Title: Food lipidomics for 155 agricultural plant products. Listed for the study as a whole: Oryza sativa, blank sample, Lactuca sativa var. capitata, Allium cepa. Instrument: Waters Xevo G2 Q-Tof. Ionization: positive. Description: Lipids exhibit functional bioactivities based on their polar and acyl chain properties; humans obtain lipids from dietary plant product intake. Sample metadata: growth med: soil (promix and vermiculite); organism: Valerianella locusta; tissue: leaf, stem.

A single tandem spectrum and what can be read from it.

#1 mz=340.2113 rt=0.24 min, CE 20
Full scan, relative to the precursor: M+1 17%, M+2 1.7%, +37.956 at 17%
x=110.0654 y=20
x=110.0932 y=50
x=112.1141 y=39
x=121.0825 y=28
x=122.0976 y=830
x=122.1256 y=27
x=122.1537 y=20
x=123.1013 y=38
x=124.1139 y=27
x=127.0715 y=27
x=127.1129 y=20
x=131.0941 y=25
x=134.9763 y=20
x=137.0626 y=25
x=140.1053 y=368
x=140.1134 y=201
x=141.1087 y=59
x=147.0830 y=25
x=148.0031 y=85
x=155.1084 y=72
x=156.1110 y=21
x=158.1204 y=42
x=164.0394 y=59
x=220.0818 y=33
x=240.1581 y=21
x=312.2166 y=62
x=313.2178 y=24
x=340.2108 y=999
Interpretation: The ion is C18H30NO5+. Estimated probability 0.94.
